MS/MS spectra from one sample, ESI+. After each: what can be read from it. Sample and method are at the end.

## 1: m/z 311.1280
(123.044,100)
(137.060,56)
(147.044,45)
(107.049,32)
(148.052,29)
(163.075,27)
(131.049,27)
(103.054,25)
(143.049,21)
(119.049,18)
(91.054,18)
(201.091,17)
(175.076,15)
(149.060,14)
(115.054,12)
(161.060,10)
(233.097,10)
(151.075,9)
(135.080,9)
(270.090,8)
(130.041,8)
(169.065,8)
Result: Composition C19H19O4+; not identified further. RT = 604 s.
Peaks:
  201.091: C13H13O2+
  175.076: C11H11O2+
  169.065: C12H9O+
  163.075: C10H11O2+
  161.060: C10H9O2+
  151.075: C9H11O2+
  149.060: C9H9O2+
  148.052: C9H8O2+•
  147.044: C9H7O2+
  143.049: C10H7O+
  137.060: C8H9O2+
  135.080: C9H11O+
  131.049: C9H7O+
  123.044: C7H7O2+
  119.049: C8H7O+
  115.054: C9H7+
  107.049: C7H7O+
  103.054: C8H7+
  91.054: C7H7+

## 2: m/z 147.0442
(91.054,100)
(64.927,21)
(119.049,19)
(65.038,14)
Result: Composition C9H7O2+; not identified further. RT = 602 s.
Peaks:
  119.049: C8H7O+
  91.054: C7H7+
  65.038: C5H5+

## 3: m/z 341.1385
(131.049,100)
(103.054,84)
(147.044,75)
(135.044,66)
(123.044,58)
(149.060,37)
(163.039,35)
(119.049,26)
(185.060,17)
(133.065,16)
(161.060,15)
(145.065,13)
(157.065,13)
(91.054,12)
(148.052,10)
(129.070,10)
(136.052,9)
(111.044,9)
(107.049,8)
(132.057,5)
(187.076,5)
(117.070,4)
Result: Composition C20H21O5+; not identified further. RT = 609 s.
Peaks:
  187.076: C12H11O2+
  185.060: C12H9O2+
  163.039: C9H7O3+
  161.060: C10H9O2+
  157.065: C11H9O+
  149.060: C9H9O2+
  148.052: C9H8O2+•
  147.044: C9H7O2+
  145.065: C10H9O+
  135.044: C8H7O2+
  133.065: C9H9O+
  131.049: C9H7O+
  129.070: C10H9+
  123.044: C7H7O2+
  119.049: C8H7O+
  117.070: C9H9+
  111.044: C6H7O2+
  107.049: C7H7O+
  103.054: C8H7+
  91.054: C7H7+

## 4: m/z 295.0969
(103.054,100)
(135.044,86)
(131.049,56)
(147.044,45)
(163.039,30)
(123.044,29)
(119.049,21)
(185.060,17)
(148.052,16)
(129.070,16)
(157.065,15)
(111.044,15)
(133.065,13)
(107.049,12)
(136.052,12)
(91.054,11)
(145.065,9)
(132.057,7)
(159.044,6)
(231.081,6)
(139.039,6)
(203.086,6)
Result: Composition C18H15O4+; not identified further. Possibly formed in the source. RT = 610 s.
Peaks:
  231.081: C17H11O+
  203.086: C16H11+
  185.060: C12H9O2+
  163.039: C9H7O3+
  159.044: C10H7O2+
  157.065: C11H9O+
  148.052: C9H8O2+•
  147.044: C9H7O2+
  145.065: C10H9O+
  139.039: C7H7O3+
  136.052: C8H8O2+•
  135.044: C8H7O2+
  133.065: C9H9O+
  131.049: C9H7O+
  129.070: C10H9+
  123.044: C7H7O2+
  119.049: C8H7O+
  111.044: C6H7O2+
  107.049: C7H7O+
  103.054: C8H7+
  91.054: C7H7+

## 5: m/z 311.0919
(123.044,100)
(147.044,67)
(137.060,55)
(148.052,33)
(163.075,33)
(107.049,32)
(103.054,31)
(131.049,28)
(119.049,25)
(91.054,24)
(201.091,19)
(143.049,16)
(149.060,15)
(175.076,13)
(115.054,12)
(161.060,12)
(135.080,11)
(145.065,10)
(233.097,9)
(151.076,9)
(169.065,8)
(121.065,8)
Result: Composition C18H15O5+; not identified further. RT = 605 s.
Peaks:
  175.076: C11H11O2+
  169.065: C12H9O+
  163.075: C10H11O2+
  161.060: C10H9O2+
  149.060: C9H9O2+
  148.052: C9H8O2+•
  147.044: C9H7O2+
  145.065: C10H9O+
  143.049: C10H7O+
  137.060: C8H9O2+
  131.049: C9H7O+
  123.044: C7H7O2+
  121.065: C8H9O+
  119.049: C8H7O+
  115.054: C9H7+
  107.049: C7H7O+
  103.054: C8H7+
  91.054: C7H7+

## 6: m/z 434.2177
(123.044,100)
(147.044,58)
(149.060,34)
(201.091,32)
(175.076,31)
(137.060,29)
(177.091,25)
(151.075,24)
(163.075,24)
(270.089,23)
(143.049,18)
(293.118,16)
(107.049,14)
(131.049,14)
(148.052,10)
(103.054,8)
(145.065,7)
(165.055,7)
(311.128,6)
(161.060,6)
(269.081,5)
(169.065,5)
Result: Ion C23H32NO7+, likely [M+NH4]+ of C23H28O7; structure open. RT = 606 s.
Peaks:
  270.089: C16H14O4+•
  201.091: C13H13O2+
  177.091: C11H13O2+
  175.076: C11H11O2+
  169.065: C12H9O+
  165.055: C9H9O3+
  163.075: C10H11O2+
  161.060: C10H9O2+
  151.075: C9H11O2+
  149.060: C9H9O2+
  148.052: C9H8O2+•
  147.044: C9H7O2+
  145.065: C10H9O+
  143.049: C10H7O+
  137.060: C8H9O2+
  131.049: C9H7O+
  123.044: C7H7O2+
  107.049: C7H7O+
  103.054: C8H7+

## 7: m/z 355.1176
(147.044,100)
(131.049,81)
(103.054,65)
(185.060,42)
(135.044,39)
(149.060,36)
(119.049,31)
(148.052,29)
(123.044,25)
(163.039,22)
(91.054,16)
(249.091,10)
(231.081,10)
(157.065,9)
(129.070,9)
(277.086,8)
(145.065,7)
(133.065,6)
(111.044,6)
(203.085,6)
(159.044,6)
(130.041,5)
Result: Composition C20H19O6+; not identified further. RT = 599 s.
Peaks:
  277.086: C18H13O3+
  249.091: C17H13O2+
  231.081: C17H11O+
  203.085: C16H11+
  185.060: C12H9O2+
  163.039: C9H7O3+
  159.044: C10H7O2+
  157.065: C11H9O+
  149.060: C9H9O2+
  148.052: C9H8O2+•
  147.044: C9H7O2+
  145.065: C10H9O+
  135.044: C8H7O2+
  133.065: C9H9O+
  131.049: C9H7O+
  129.070: C10H9+
  123.044: C7H7O2+
  119.049: C8H7O+
  111.044: C6H7O2+
  103.054: C8H7+
  91.054: C7H7+

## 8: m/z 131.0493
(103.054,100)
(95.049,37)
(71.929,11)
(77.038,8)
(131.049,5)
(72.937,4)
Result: Composition C9H7O+; not identified further. RT = 594 s.
Peaks:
  131.049: C9H7O+ precursor
  103.054: C8H7+
  77.038: C6H5+

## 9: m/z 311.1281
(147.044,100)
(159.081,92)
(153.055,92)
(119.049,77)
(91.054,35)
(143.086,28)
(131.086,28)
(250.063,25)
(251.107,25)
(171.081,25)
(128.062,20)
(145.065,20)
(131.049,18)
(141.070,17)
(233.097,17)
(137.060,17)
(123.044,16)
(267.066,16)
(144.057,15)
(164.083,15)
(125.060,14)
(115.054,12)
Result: Composition C19H19O4+; not identified further. RT = 601 s.
Peaks:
  171.081: C12H11O+
  164.083: C10H12O2+•
  159.081: C11H11O+
  153.055: C8H9O3+
  147.044: C9H7O2+
  145.065: C10H9O+
  144.057: C10H8O+•
  143.086: C11H11+
  141.070: C11H9+
  137.060: C8H9O2+
  131.086: C10H11+
  131.049: C9H7O+
  128.062: C10H8+•
  125.060: C7H9O2+
  123.044: C7H7O2+
  119.049: C8H7O+
  115.054: C9H7+
  91.054: C7H7+

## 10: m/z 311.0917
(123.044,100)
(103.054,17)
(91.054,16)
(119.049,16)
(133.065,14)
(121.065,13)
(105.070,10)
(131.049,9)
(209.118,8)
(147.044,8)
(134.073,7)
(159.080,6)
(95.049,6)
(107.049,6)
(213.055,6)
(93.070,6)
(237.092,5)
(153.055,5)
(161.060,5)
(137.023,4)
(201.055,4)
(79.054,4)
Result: Composition C18H15O5+; not identified further. RT = 597 s.
Peaks:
  213.055: C13H9O3+
  201.055: C12H9O3+
  161.060: C10H9O2+
  159.080: C11H11O+
  153.055: C8H9O3+
  147.044: C9H7O2+
  137.023: C7H5O3+
  133.065: C9H9O+
  131.049: C9H7O+
  123.044: C7H7O2+
  121.065: C8H9O+
  119.049: C8H7O+
  107.049: C7H7O+
  105.070: C8H9+
  103.054: C8H7+
  95.049: C6H7O+
  93.070: C7H9+
  91.054: C7H7+
  79.054: C6H7+

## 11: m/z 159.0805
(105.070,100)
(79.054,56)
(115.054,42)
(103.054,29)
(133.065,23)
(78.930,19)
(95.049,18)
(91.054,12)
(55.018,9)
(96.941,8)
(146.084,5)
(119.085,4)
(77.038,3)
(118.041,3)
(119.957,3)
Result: Composition C11H11O+; not identified further. RT = 603 s.
Peaks:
  133.065: C9H9O+
  115.054: C9H7+
  105.070: C8H9+
  103.054: C8H7+
  95.049: C6H7O+
  91.054: C7H7+
  79.054: C6H7+
  55.018: C3H3O+

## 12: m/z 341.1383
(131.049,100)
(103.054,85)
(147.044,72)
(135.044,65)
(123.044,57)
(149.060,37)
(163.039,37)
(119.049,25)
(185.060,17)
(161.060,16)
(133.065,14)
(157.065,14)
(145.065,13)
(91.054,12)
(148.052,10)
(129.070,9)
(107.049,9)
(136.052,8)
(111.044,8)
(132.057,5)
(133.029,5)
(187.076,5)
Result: Composition C20H21O5+; not identified further. RT = 611 s.
Peaks:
  187.076: C12H11O2+
  185.060: C12H9O2+
  163.039: C9H7O3+
  161.060: C10H9O2+
  157.065: C11H9O+
  149.060: C9H9O2+
  148.052: C9H8O2+•
  147.044: C9H7O2+
  145.065: C10H9O+
  135.044: C8H7O2+
  133.065: C9H9O+
  133.029: C8H5O2+
  131.049: C9H7O+
  129.070: C10H9+
  123.044: C7H7O2+
  119.049: C8H7O+
  111.044: C6H7O2+
  107.049: C7H7O+
  103.054: C8H7+
  91.054: C7H7+

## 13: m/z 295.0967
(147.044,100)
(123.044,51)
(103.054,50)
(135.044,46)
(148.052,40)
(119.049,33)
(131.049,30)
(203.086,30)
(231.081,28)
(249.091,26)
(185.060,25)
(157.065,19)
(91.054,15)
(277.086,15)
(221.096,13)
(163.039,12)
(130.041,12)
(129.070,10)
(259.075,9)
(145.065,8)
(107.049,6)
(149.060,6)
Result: Composition C18H15O4+; not identified further. RT = 599 s.
Peaks:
  277.086: C18H13O3+
  259.075: C18H11O2+
  249.091: C17H13O2+
  231.081: C17H11O+
  221.096: C16H13O+
  203.086: C16H11+
  185.060: C12H9O2+
  163.039: C9H7O3+
  157.065: C11H9O+
  149.060: C9H9O2+
  148.052: C9H8O2+•
  147.044: C9H7O2+
  145.065: C10H9O+
  135.044: C8H7O2+
  131.049: C9H7O+
  130.041: C9H6O+•
  129.070: C10H9+
  123.044: C7H7O2+
  119.049: C8H7O+
  107.049: C7H7O+
  103.054: C8H7+
  91.054: C7H7+

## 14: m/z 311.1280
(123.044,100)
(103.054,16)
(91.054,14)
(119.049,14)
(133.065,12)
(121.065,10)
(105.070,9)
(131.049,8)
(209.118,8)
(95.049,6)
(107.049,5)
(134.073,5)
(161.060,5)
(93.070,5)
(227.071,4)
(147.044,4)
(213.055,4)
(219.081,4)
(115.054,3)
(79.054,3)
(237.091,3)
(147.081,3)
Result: Composition C19H19O4+; not identified further. RT = 597 s.
Peaks:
  227.071: C14H11O3+
  161.060: C10H9O2+
  147.044: C9H7O2+
  133.065: C9H9O+
  131.049: C9H7O+
  123.044: C7H7O2+
  121.065: C8H9O+
  119.049: C8H7O+
  107.049: C7H7O+
  105.070: C8H9+
  103.054: C8H7+
  95.049: C6H7O+
  93.070: C7H9+
  91.054: C7H7+

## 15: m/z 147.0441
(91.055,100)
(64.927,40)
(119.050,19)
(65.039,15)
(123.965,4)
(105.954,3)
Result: Composition C9H7O2+; not identified further. RT = 612 s.
Peaks:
  119.050: C8H7O+
  91.055: C7H7+
  65.039: C5H5+

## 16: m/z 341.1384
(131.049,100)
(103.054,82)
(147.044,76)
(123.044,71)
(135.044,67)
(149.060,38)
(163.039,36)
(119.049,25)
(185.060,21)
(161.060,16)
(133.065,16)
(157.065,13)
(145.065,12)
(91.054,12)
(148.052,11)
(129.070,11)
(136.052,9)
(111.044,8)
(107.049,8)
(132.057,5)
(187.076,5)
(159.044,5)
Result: Composition C20H21O5+; not identified further. RT = 602 s.
Peaks:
  187.076: C12H11O2+
  185.060: C12H9O2+
  163.039: C9H7O3+
  161.060: C10H9O2+
  159.044: C10H7O2+
  157.065: C11H9O+
  149.060: C9H9O2+
  148.052: C9H8O2+•
  147.044: C9H7O2+
  145.065: C10H9O+
  135.044: C8H7O2+
  133.065: C9H9O+
  131.049: C9H7O+
  129.070: C10H9+
  123.044: C7H7O2+
  119.049: C8H7O+
  111.044: C6H7O2+
  107.049: C7H7O+
  103.054: C8H7+
  91.054: C7H7+

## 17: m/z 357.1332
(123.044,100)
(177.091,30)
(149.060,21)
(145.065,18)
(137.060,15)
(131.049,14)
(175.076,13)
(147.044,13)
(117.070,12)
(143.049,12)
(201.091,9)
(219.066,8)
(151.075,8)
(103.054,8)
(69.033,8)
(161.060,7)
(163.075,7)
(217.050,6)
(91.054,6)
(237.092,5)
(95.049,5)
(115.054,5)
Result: Composition C20H21O6+; not identified further. RT = 605 s.
Peaks:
  237.092: C16H13O2+
  219.066: C12H11O4+
  217.050: C12H9O4+
  201.091: C13H13O2+
  177.091: C11H13O2+
  175.076: C11H11O2+
  163.075: C10H11O2+
  161.060: C10H9O2+
  151.075: C9H11O2+
  149.060: C9H9O2+
  147.044: C9H7O2+
  145.065: C10H9O+
  143.049: C10H7O+
  137.060: C8H9O2+
  131.049: C9H7O+
  123.044: C7H7O2+
  117.070: C9H9+
  115.054: C9H7+
  103.054: C8H7+
  95.049: C6H7O+
  91.054: C7H7+
  69.033: C4H5O+

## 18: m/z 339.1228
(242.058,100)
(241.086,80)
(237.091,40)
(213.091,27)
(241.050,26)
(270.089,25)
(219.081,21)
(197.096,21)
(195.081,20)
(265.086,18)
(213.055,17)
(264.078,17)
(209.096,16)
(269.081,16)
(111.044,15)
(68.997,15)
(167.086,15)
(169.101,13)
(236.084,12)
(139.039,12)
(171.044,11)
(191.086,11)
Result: Composition C20H19O5+; not identified further. RT = 604 s.
Peaks:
  270.089: C16H14O4+•
  269.081: C16H13O4+
  265.086: C17H13O3+
  264.078: C17H12O3+•
  242.058: C14H10O4+•
  241.086: C15H13O3+
  237.091: C16H13O2+
  236.084: C16H12O2+•
  219.081: C16H11O+
  213.091: C14H13O2+
  213.055: C13H9O3+
  209.096: C15H13O+
  197.096: C14H13O+
  195.081: C14H11O+
  191.086: C15H11+
  171.044: C11H7O2+
  169.101: C13H13+
  167.086: C13H11+
  139.039: C7H7O3+
  111.044: C6H7O2+
  68.997: C3HO2+

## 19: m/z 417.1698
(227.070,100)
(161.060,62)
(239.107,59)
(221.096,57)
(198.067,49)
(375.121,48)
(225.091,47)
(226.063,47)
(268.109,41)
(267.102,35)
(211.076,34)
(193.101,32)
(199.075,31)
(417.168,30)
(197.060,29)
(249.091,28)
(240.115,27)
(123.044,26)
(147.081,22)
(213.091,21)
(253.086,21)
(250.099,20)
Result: Ion C26H25O5+, likely [M+H]+ of C26H24O5; structure open. RT = 607 s.
Peaks:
  417.168: C26H25O5+ precursor
  375.121: C23H19O5+
  268.109: C17H16O3+•
  267.102: C17H15O3+
  253.086: C16H13O3+
  250.099: C17H14O2+•
  249.091: C17H13O2+
  240.115: C16H16O2+•
  239.107: C16H15O2+
  227.070: C14H11O3+
  226.063: C14H10O3+•
  225.091: C15H13O2+
  221.096: C16H13O+
  213.091: C14H13O2+
  211.076: C14H11O2+
  199.075: C13H11O2+
  198.067: C13H10O2+•
  197.060: C13H9O2+
  193.101: C15H13+
  161.060: C10H9O2+
  147.081: C10H11O+
  123.044: C7H7O2+

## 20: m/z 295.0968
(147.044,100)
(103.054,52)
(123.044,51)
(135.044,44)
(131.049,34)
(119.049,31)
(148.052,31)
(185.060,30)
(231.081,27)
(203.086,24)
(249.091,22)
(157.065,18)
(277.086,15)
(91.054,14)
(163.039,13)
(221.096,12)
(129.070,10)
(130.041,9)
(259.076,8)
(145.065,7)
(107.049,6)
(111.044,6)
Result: Composition C18H15O4+; not identified further. RT = 597 s.
Peaks:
  277.086: C18H13O3+
  259.076: C18H11O2+
  249.091: C17H13O2+
  231.081: C17H11O+
  221.096: C16H13O+
  203.086: C16H11+
  185.060: C12H9O2+
  163.039: C9H7O3+
  157.065: C11H9O+
  148.052: C9H8O2+•
  147.044: C9H7O2+
  145.065: C10H9O+
  135.044: C8H7O2+
  131.049: C9H7O+
  129.070: C10H9+
  123.044: C7H7O2+
  119.049: C8H7O+
  111.044: C6H7O2+
  107.049: C7H7O+
  103.054: C8H7+
  91.054: C7H7+

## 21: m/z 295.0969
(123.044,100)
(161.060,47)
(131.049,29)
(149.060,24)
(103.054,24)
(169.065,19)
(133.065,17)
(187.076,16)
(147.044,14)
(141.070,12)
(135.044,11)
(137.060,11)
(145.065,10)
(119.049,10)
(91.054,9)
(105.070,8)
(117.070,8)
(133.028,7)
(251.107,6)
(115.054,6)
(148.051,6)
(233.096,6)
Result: Composition C18H15O4+; not identified further. RT = 603 s.
Peaks:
  251.107: C17H15O2+
  233.096: C17H13O+
  187.076: C12H11O2+
  169.065: C12H9O+
  161.060: C10H9O2+
  149.060: C9H9O2+
  147.044: C9H7O2+
  145.065: C10H9O+
  141.070: C11H9+
  137.060: C8H9O2+
  135.044: C8H7O2+
  133.065: C9H9O+
  133.028: C8H5O2+
  131.049: C9H7O+
  123.044: C7H7O2+
  119.049: C8H7O+
  117.070: C9H9+
  115.054: C9H7+
  105.070: C8H9+
  103.054: C8H7+
  91.054: C7H7+

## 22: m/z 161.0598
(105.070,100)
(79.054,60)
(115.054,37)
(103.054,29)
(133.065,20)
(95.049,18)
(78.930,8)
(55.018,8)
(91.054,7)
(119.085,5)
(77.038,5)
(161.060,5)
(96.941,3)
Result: Composition C10H9O2+; not identified further. RT = 608 s.
Peaks:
  161.060: C10H9O2+ precursor
  133.065: C9H9O+
  115.054: C9H7+
  105.070: C8H9+
  103.054: C8H7+
  95.049: C6H7O+
  91.054: C7H7+
  79.054: C6H7+
  77.038: C6H5+
  55.018: C3H3O+

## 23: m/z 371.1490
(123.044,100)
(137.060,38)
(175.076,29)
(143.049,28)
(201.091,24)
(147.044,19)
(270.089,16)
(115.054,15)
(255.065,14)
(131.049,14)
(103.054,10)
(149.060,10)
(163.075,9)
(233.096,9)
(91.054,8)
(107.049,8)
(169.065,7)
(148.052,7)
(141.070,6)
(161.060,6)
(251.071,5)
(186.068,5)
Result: Composition C21H23O6+; not identified further. RT = 604 s.
Peaks:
  270.089: C16H14O4+•
  255.065: C15H11O4+
  251.071: C16H11O3+
  233.096: C17H13O+
  201.091: C13H13O2+
  175.076: C11H11O2+
  169.065: C12H9O+
  163.075: C10H11O2+
  161.060: C10H9O2+
  149.060: C9H9O2+
  147.044: C9H7O2+
  143.049: C10H7O+
  141.070: C11H9+
  137.060: C8H9O2+
  131.049: C9H7O+
  123.044: C7H7O2+
  115.054: C9H7+
  107.049: C7H7O+
  103.054: C8H7+
  91.054: C7H7+

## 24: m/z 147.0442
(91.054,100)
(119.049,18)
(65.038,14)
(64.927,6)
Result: Composition C9H7O2+; not identified further. RT = 609 s.
Peaks:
  119.049: C8H7O+
  91.054: C7H7+
  65.038: C5H5+

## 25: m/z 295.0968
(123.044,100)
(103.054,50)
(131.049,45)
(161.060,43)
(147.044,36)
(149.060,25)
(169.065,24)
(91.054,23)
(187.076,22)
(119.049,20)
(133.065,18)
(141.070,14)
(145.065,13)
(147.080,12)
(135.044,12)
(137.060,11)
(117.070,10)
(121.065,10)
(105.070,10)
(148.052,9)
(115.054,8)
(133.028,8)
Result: Composition C18H15O4+; not identified further. Possibly formed in the source. RT = 608 s.
Peaks:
  187.076: C12H11O2+
  169.065: C12H9O+
  161.060: C10H9O2+
  149.060: C9H9O2+
  147.080: C10H11O+
  147.044: C9H7O2+
  145.065: C10H9O+
  141.070: C11H9+
  137.060: C8H9O2+
  135.044: C8H7O2+
  133.065: C9H9O+
  133.028: C8H5O2+
  131.049: C9H7O+
  123.044: C7H7O2+
  121.065: C8H9O+
  119.049: C8H7O+
  117.070: C9H9+
  115.054: C9H7+
  105.070: C8H9+
  103.054: C8H7+
  91.054: C7H7+

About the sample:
Species: Piper
Instrument: Orbitrap ID-X
Preparation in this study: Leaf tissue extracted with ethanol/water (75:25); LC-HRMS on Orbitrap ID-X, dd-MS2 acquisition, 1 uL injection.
Material: leaf
Extract: ethanol/water 75:25
Method: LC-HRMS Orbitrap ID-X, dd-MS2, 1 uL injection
Dataset: Piper Plants LC-HRMS Screening
